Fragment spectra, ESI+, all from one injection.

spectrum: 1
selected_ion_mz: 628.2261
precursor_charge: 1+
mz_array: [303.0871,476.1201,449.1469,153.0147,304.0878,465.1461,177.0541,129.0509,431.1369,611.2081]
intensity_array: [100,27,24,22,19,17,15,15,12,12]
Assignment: Hesperidin, COc1ccc(C2CC(=O)c3c(O)cc(OC4OC(COC5OC(C)C(O)C(O)C5O)C(O)C(O)C4O)cc3O2)cc1O or a close isomer (C28H34O15, [M+NH4]+). (p = 0.94). Eluted at 166 s.
Peak formulas, by exact mass: 431.1369: C15H27O14+; 303.0871: C16H15O6+; 177.0541: C10H9O3+
Chance of each structure for C28H34O15 [M+NH4]+: Hesperidin, COc1ccc(C2CC(=O)c3c(O)cc(OC4OC(COC5OC(C)C(O)C(O)C5O)C(O)C(O)C4O)cc3O2)cc1O: 0.35; Neohesperidin, COc1ccc(C2CC(=O)c3c(O)cc(OC4OC(CO)C(O)C(O)C4OC4OC(C)C(O)C(O)C4O)cc3O2)cc1O: 0.11; Clematin, COc1cc(C2CC(=O)c3c(O)cc(OC4OC(COC5OC(C)C(O)C(O)C5O)C(O)C(O)C4O)cc3O2)ccc1O: 0.04; something else: 0.50

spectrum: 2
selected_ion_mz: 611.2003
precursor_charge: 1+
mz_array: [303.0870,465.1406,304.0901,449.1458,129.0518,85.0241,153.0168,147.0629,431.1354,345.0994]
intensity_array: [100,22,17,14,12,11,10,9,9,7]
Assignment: Putatively Hesperidin (C28H34O15, [M+H]+): COc1ccc(C2CC(=O)c3c(O)cc(OC4OC(COC5OC(C)C(O)C(O)C5O)C(O)C(O)C4O)cc3O2)cc1O Could also be Neohesperidin (COc1ccc(C2CC(=O)c3c(O)cc(OC4OC(CO)C(O)C(O)C4OC4OC(C)C(O)C(O)C4O)cc3O2)cc1O). Eluted at 167 s.
Peak formulas, by exact mass: 465.1406: C22H25O11+; 345.0994: C11H21O12+; 303.0870: C16H15O6+; 153.0168: C7H5O4+

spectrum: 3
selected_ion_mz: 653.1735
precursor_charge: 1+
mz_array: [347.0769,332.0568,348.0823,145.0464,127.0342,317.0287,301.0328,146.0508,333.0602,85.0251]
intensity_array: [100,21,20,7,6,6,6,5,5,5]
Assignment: Ion formula C29H33O17+; adduct and structure open. (p = 1.00). Eluted at 176 s.
Peak formulas, by exact mass: 347.0769: C17H15O8+; 317.0287: C15H9O8+; 301.0328: C15H9O7+

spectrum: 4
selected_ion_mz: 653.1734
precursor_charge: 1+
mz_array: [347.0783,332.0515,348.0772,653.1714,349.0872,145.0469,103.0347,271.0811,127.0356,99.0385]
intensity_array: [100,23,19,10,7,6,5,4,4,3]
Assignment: Ion formula C29H33O17+; adduct and structure open. (p = 1.00). Eluted at 181 s.
Peak formulas, by exact mass: 653.1714: precursor; 347.0783: C10H19O13+; 271.0811: C12H15O7+

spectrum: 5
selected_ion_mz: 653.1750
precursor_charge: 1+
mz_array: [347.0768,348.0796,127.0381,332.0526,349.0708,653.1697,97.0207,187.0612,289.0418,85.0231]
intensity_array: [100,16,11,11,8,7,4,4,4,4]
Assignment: Ion formula C29H33O17+; adduct and structure open. (p = 1.00). Eluted at 181 s.
Peak formulas, by exact mass: 653.1697: precursor; 349.0708: C20H13O6+; 347.0768: C17H15O8+; 289.0418: C7H13O12+; 187.0612: C8H11O5+; 127.0381: C6H7O3+

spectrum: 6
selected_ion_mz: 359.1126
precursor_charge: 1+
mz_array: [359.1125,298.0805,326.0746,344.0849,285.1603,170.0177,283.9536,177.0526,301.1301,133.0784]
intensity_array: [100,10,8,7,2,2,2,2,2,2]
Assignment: Likely formula C19H18O7 ([M+H]+, ion C19H19O7+). (p = 0.91). Eluted at 243 s.
Peak formulas, by exact mass: 359.1125: precursor; 177.0526: C10H9O3+
Chance of each structure for C19H18O7 [M+H]+: 3'-Hydroxy-4',5',7,8-tetramethoxyflavone, COc1cc(-c2cc(=O)c3ccc(OC)c(OC)c3o2)cc(O)c1OC: 0.07; Aspergivone B, COc1cc(OC)c2c(=O)c(OC)c(-c3ccccc3O)oc2c1OC: 0.05; COc1ccc(-c2oc3cc(OC)c(OC)c(O)c3c(=O)c2C)cc1O: 0.04; something else: 0.84

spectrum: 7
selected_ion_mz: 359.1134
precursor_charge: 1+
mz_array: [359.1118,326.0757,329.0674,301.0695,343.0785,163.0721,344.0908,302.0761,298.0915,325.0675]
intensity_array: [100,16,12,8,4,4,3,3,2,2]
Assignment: Likely formula C19H18O7 ([M+H]+, ion C19H19O7+). (p = 0.90). Eluted at 248 s.
Peak formulas, by exact mass: 359.1118: precursor; 343.0785: C18H15O7+; 329.0674: C17H13O7+; 325.0675: C18H13O6+; 301.0695: C16H13O6+
Chance of each structure for C19H18O7 [M+H]+: COc1ccc(-c2oc3c(C)c(O)cc(O)c3c(=O)c2OC)cc1OC: 0.07; COc1ccc(-c2oc3cc(OC)c(OC)c(O)c3c(=O)c2C)cc1O: 0.07; something else: 0.86

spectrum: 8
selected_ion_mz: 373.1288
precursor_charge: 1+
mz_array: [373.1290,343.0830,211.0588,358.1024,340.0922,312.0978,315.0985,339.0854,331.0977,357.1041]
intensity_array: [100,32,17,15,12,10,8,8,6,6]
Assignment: Likely formula C20H20O7 ([M+H]+, ion C20H21O7+). (p = 0.94). Eluted at 295 s.
Peak formulas, by exact mass: 373.1290: precursor; 343.0830: C18H15O7+; 339.0854: C19H15O6+; 211.0588: C10H11O5+

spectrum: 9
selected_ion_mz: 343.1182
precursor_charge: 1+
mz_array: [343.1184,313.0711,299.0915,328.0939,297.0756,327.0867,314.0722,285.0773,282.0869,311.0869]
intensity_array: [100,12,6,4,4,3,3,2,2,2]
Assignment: Scutellarein tetramethyl ether, COc1ccc(-c2cc(=O)c3c(OC)c(OC)c(OC)cc3o2)cc1 or a close isomer (C19H18O6, [M+H]+). (p = 0.98). Eluted at 319 s.
Peak formulas, by exact mass: 343.1184: precursor; 327.0867: C18H15O6+; 313.0711: C17H13O6+; 299.0915: C17H15O5+; 297.0756: C17H13O5+; 285.0773: C16H13O5+
Chance of each structure for C19H18O6 [M+H]+: Scutellarein tetramethyl ether, COc1ccc(-c2cc(=O)c3c(OC)c(OC)c(OC)cc3o2)cc1: 0.40; 2-(4-hydroxy-3-methylphenyl)-5,6,7-trimethoxychromen-4-one, COc1cc2oc(-c3ccc(O)c(C)c3)cc(=O)c2c(OC)c1OC: 0.03; something else: 0.57

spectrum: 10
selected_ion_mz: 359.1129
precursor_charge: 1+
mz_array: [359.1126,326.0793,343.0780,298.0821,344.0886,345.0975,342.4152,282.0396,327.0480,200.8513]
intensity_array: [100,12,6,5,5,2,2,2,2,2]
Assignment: Likely formula C19H18O7 ([M+H]+, ion C19H19O7+). (p = 0.93). Eluted at 339 s.
Peak formulas, by exact mass: 359.1126: precursor; 345.0975: C18H17O7+; 343.0780: C18H15O7+
Chance of each structure for C19H18O7 [M+H]+: COc1cc(OC)c2c(=O)c(O)c(-c3ccc(OC)c(OC)c3)oc2c1: 0.12; COc1ccc(-c2oc3cc(OC)c(OC)c(O)c3c(=O)c2C)cc1O: 0.05; COc1cc(OC)cc(-c2oc3cc(OC)cc(OC)c3c(=O)c2O)c1: 0.05; something else: 0.78

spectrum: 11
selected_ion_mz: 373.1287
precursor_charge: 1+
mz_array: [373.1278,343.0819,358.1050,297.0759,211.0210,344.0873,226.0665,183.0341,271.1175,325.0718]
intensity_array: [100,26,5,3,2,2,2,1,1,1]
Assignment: Likely formula C20H20O7 ([M+H]+, ion C20H21O7+). (p = 0.92). Eluted at 343 s.
Peak formulas, by exact mass: 373.1278: precursor; 343.0819: C18H15O7+; 325.0718: C18H13O6+; 297.0759: C17H13O5+; 211.0210: C9H7O6+
Chance of each structure for C20H20O7 [M+H]+: Auranetin, COc1ccc(-c2oc3c(OC)c(OC)c(OC)cc3c(=O)c2OC)cc1: 0.13; Tangeritin, COc1ccc(-c2cc(=O)c3c(OC)c(OC)c(OC)c(OC)c3o2)cc1: 0.13; something else: 0.74

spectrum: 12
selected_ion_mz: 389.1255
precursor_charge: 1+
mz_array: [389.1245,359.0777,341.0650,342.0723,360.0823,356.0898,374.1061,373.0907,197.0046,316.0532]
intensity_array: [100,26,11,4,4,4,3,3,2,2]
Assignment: Tentative: 5-Demethylnobiletin (C20H20O8, [M+H]+), COc1ccc(-c2cc(=O)c3c(O)c(OC)c(OC)c(OC)c3o2)cc1OC, or a close isomer. Eluted at 362 s.
Peak formulas, by exact mass: 389.1245: precursor; 373.0907: C19H17O8+; 359.0777: C18H15O8+; 341.0650: C18H13O7+

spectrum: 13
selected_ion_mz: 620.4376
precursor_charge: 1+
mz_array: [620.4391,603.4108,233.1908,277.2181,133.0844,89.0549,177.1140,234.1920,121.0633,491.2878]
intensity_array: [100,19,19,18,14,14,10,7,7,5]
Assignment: Ion formula C32H62NO10+; adduct and structure open. (p = 0.99). Eluted at 469 s.
Peak formulas, by exact mass: 620.4391: precursor; 603.4108: C32H59O10+; 491.2878: C24H43O10+

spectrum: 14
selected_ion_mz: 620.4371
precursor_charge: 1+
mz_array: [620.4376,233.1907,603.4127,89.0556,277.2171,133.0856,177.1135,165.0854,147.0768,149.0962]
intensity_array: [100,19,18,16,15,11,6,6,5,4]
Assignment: Ion formula C32H62NO10+; adduct and structure open. (p = 0.99). Eluted at 473 s.
Peak formulas, by exact mass: 620.4376: precursor; 603.4127: C32H59O10+; 277.2171: C18H29O2+; 149.0962: C10H13O+

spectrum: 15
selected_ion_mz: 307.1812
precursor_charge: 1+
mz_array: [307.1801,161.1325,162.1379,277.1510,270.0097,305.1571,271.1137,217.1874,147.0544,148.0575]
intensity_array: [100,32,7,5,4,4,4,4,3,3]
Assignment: Ion formula C20H23N2O+; adduct and structure open. (p = 0.99). Eluted at 493 s.
Peak formulas, by exact mass: 307.1801: precursor; 161.1325: C12H17+; 147.0544: C8H7N2O+

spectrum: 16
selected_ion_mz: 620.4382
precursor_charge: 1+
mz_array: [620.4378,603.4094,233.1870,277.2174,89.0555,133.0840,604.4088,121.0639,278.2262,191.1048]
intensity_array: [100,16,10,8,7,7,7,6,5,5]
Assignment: Ion formula C32H62NO10+; adduct and structure open. (p = 0.99). Eluted at 517 s.
Peak formulas, by exact mass: 620.4378: precursor; 604.4088: C31H58NO10+; 603.4094: C32H59O10+; 277.2174: C18H29O2+; 191.1048: C12H15O2+

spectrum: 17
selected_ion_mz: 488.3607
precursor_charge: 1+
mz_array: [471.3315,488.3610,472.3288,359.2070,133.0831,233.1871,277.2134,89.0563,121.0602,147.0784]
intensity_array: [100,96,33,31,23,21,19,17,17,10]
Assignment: Ion formula C26H50NO7+; adduct and structure open. (p = 0.99). Eluted at 521 s.
Peak formulas, by exact mass: 488.3610: precursor; 472.3288: C25H46NO7+; 471.3315: C26H47O7+; 359.2070: C18H31O7+; 147.0784: C10H11O+

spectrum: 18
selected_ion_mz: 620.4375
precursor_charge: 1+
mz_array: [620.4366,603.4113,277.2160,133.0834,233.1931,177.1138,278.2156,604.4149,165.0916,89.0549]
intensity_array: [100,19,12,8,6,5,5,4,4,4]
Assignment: Ion formula C32H62NO10+; adduct and structure open. (p = 0.99). Eluted at 524 s.
Peak formulas, by exact mass: 620.4366: precursor; 603.4113: C32H59O10+; 277.2160: C18H29O2+

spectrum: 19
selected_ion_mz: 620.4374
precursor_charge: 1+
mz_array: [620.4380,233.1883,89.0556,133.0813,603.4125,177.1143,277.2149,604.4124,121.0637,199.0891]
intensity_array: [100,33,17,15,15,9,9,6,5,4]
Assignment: Ion formula C32H62NO10+; adduct and structure open. (p = 0.99). Eluted at 529 s.
Peak formulas, by exact mass: 620.4380: precursor; 603.4125: C32H59O10+; 277.2149: C18H29O2+

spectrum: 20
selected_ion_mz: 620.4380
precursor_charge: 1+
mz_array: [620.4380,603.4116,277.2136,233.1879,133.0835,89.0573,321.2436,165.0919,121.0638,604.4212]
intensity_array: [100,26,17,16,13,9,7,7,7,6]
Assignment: Ion formula C32H62NO10+; adduct and structure open. (p = 0.99). Eluted at 547 s.
Peak formulas, by exact mass: 620.4380: precursor; 603.4116: C32H59O10+; 277.2136: C18H29O2+

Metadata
Organism: Citrus sinensis
MS platform: maXis 4G
Run details: material: leaf; extract: ethanol (100%)
Project: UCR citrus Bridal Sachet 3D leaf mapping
